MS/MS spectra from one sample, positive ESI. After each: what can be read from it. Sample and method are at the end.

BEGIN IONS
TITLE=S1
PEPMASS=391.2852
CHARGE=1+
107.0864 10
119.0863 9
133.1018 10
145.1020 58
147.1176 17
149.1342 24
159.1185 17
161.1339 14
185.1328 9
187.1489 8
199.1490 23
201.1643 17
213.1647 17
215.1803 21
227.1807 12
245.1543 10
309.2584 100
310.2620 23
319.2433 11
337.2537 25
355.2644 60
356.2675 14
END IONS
Level 2: 12-Ketolithocholic acid | C24H38O4 | [M+H]+ | CC(CCC(=O)O)C1CCC2C3CCC4CC(O)CCC4(C)C3CC(=O)C12C Stereochemistry is not determined. Compound class: Steroids and steroid derivatives. Retention 362 s.
Peak formulas, by exact mass: 107.0864: C8H11+; 119.0863: C9H11+; 133.1018: C10H13+; 145.1020: C11H13+; 147.1176: C11H15+; 149.1342: C11H17+; 159.1185: C12H15+; 161.1339: C12H17+; 185.1328: C14H17+; 187.1489: C14H19+; 199.1490: C15H19+ loss of C9H20O4; 201.1643: C15H21+ loss of C9H18O4; 213.1647: C16H21+ loss of C8H18O4; 215.1803: C16H23+ loss of C8H16O4; 227.1807: C17H23+ loss of C7H16O4; 245.1543: C16H21O2+ loss of C8H18O2; 309.2584: C23H33+ loss of CH6O4; 319.2433: C24H31+ loss of H8O4; 337.2537: C24H33O+ loss of 3 H2O; 355.2644: C24H35O2+ loss of 2 H2O

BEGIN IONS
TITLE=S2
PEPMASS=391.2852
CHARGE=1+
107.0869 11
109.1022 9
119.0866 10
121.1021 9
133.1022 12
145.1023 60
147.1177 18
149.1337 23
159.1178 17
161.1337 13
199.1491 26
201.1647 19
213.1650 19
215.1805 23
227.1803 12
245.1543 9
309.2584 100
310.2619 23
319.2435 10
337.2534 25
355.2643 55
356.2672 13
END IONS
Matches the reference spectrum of 12-Ketolithocholic acid. Formula C24H38O4, ion [M+H]+, structure CC(CCC(=O)O)C1CCC2C3CCC4CC(O)CCC4(C)C3CC(=O)C12C. Isomers are not excluded. Belongs to Steroids and steroid derivatives. Retention 363 s.
Peak formulas, by exact mass: 107.0869: C8H11+; 109.1022: C8H13+; 119.0866: C9H11+; 121.1021: C9H13+; 133.1022: C10H13+; 145.1023: C11H13+; 147.1177: C11H15+; 149.1337: C11H17+; 159.1178: C12H15+; 161.1337: C12H17+; 199.1491: C15H19+ loss of C9H20O4; 201.1647: C15H21+ loss of C9H18O4; 213.1650: C16H21+ loss of C8H18O4; 215.1805: C16H23+ loss of C8H16O4; 227.1803: C17H23+ loss of C7H16O4; 245.1543: C16H21O2+ loss of C8H18O2; 309.2584: C23H33+ loss of CH6O4; 319.2435: C24H31+ loss of H8O4; 337.2534: C24H33O+ loss of 3 H2O; 355.2643: C24H35O2+ loss of 2 H2O

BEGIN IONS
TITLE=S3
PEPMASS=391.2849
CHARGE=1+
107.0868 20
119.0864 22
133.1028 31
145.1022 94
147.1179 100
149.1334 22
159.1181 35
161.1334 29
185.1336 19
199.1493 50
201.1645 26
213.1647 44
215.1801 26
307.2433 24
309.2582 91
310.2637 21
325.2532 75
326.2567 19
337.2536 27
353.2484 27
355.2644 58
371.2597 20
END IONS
Tentative: 12-Ketolithocholic acid (C24H38O4, [M+H]+), CC(CCC(=O)O)C1CCC2C3CCC4CC(O)CCC4(C)C3CC(=O)C12C, or a close isomer. Belongs to Steroids and steroid derivatives. Retention 368 s.
Peak formulas, by exact mass: 107.0868: C8H11+; 119.0864: C9H11+; 133.1028: C10H13+; 145.1022: C11H13+; 147.1179: C11H15+; 149.1334: C11H17+; 159.1181: C12H15+; 161.1334: C12H17+; 185.1336: C14H17+; 199.1493: C15H19+ loss of C9H20O4; 201.1645: C15H21+ loss of C9H18O4; 213.1647: C16H21+ loss of C8H18O4; 215.1801: C16H23+ loss of C8H16O4; 309.2582: C23H33+ loss of CH6O4; 337.2536: C24H33O+ loss of 3 H2O; 355.2644: C24H35O2+ loss of 2 H2O

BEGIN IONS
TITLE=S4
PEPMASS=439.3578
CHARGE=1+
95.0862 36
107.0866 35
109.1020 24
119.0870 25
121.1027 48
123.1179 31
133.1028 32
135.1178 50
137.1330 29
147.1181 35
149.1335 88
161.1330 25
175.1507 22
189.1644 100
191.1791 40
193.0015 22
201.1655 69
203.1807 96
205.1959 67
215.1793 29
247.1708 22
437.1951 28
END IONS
Composition C30H47O2+; not identified further. Likely class: Prenol lipids. Confidence 0.99. Retention 380 s.
Peak formulas, by exact mass: 95.0862: C7H11+; 107.0866: C8H11+; 109.1020: C8H13+; 119.0870: C9H11+; 121.1027: C9H13+; 123.1179: C9H15+; 133.1028: C10H13+; 135.1178: C10H15+; 137.1330: C10H17+; 147.1181: C11H15+; 149.1335: C11H17+; 161.1330: C12H17+; 175.1507: C13H19+; 189.1644: C14H21+; 201.1655: C15H21+; 203.1807: C15H23+; 205.1959: C15H25+; 247.1708: C16H23O2+ loss of C14H24

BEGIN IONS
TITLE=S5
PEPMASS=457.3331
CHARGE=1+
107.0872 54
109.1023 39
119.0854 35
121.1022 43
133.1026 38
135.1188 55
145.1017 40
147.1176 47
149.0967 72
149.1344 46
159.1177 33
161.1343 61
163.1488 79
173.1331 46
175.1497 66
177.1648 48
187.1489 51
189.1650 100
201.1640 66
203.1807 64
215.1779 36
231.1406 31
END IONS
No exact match. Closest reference: arjunic acid, CC1(C)CCC2(C(=O)O)CCC3(C)C(=CCC4C5(C)CC(O)C(O)C(C)(C)C5CCC43C)C2C1O ([M+H-H2O]+ 471.3469), shifted by -14.0157 (-CH2). Ion formula C29H45O4+. The scaffold is a hypothesis. Retention 416 s.
Peak formulas, by exact mass: 107.0872: C8H11+; 109.1023: C8H13+; 119.0854: C9H11+; 121.1022: C9H13+; 133.1026: C10H13+; 135.1188: C10H15+; 145.1017: C11H13+; 147.1176: C11H15+; 149.0967: C10H13O+; 149.1344: C11H17+; 159.1177: C12H15+; 161.1343: C12H17+; 163.1488: C12H19+; 173.1331: C13H17+; 175.1497: C13H19+; 177.1648: C13H21+; 187.1489: C14H19+; 189.1650: C14H21+; 201.1640: C15H21+; 203.1807: C15H23+

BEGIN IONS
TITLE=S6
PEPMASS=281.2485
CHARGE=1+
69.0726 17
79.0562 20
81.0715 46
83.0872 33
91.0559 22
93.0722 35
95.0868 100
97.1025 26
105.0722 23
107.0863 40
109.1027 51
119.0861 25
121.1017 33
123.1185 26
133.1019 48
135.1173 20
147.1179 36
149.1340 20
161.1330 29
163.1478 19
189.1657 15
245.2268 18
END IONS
Composition C18H33O2+; not identified further. Likely class: Fatty Acyls. Confidence 1.00. Retention 419 s.
Peak formulas, by exact mass: 81.0715: C6H9+; 83.0872: C6H11+ loss of C12H22O2; 91.0559: C7H7+ loss of C11H26O2; 95.0868: C7H11+ loss of C11H22O2; 97.1025: C7H13+ loss of C11H20O2; 107.0863: C8H11+ loss of C10H22O2; 109.1027: C8H13+ loss of C10H20O2; 119.0861: C9H11+ loss of C9H22O2; 121.1017: C9H13+ loss of C9H20O2; 123.1185: C9H15+ loss of C9H18O2; 133.1019: C10H13+ loss of C8H20O2; 135.1173: C10H15+ loss of C8H18O2; 147.1179: C11H15+ loss of C7H18O2; 149.1340: C11H17+ loss of C7H16O2; 245.2268: C18H29+ loss of 2 H2O

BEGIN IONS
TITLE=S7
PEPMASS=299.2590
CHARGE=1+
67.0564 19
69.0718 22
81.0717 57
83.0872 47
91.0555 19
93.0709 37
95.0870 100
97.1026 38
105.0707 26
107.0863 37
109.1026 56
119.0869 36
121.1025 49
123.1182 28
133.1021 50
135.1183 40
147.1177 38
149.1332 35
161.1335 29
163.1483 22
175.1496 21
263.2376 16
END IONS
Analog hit: FA 18:2 | [M+H]+ | delta +18.0106 | +H2O. Ion formula C18H35O3+. Suggests water added: a hydrated form, or a less dehydrated ion of the same compound. The formula is firmer than the structure. Retention 419 s.
Peak formulas, by exact mass: 81.0717: C6H9+; 83.0872: C6H11+; 91.0555: C7H7+; 93.0709: C7H9+; 95.0870: C7H11+; 97.1026: C7H13+; 105.0707: C8H9+ loss of C10H26O3; 107.0863: C8H11+ loss of C10H24O3; 109.1026: C8H13+ loss of C10H22O3; 119.0869: C9H11+ loss of C9H24O3; 121.1025: C9H13+ loss of C9H22O3; 123.1182: C9H15+ loss of C9H20O3; 133.1021: C10H13+ loss of C8H22O3; 135.1183: C10H15+ loss of C8H20O3; 147.1177: C11H15+ loss of C7H20O3; 149.1332: C11H17+ loss of C7H18O3; 161.1335: C12H17+ loss of C6H18O3; 163.1483: C12H19+ loss of C6H16O3; 263.2376: C18H31O+ loss of 2 H2O

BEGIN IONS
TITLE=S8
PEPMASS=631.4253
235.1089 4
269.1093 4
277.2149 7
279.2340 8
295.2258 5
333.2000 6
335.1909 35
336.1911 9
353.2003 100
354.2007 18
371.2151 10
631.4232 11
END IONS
Not annotated. Retention 444 s.

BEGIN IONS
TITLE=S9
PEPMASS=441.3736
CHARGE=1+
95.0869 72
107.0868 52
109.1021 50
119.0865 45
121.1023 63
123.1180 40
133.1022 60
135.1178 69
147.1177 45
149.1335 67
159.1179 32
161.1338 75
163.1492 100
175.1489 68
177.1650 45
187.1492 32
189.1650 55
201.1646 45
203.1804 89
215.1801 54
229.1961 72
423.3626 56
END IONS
[M+H]+, C30H48O2, CC1(C)C=CC2(C)CCC3(C)C(=CCC4C5(C)CCC(O)C(C)(CO)C5CCC43C)C2C1, Soyaspongenol C [level 2]. Compound class: Lipids and lipid-like molecules / Prenol lipids. Retention 455 s.
Peak formulas, by exact mass: 95.0869: C7H11+; 107.0868: C8H11+; 109.1021: C8H13+; 119.0865: C9H11+; 121.1023: C9H13+; 123.1180: C9H15+; 133.1022: C10H13+; 135.1178: C10H15+; 147.1177: C11H15+; 149.1335: C11H17+; 159.1179: C12H15+; 161.1338: C12H17+; 163.1492: C12H19+; 175.1489: C13H19+; 177.1650: C13H21+; 187.1492: C14H19+; 189.1650: C14H21+; 201.1646: C15H21+; 203.1804: C15H23+; 215.1801: C16H23+; 229.1961: C17H25+; 423.3626: C30H47O+ loss of H2O

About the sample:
Organism or sample type: Mus musculus
Acquired on: maXis
Study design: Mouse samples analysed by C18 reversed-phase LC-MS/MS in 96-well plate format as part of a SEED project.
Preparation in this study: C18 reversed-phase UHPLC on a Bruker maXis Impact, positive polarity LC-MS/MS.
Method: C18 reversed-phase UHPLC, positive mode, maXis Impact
Title: SEED - select analysis files
MassIVE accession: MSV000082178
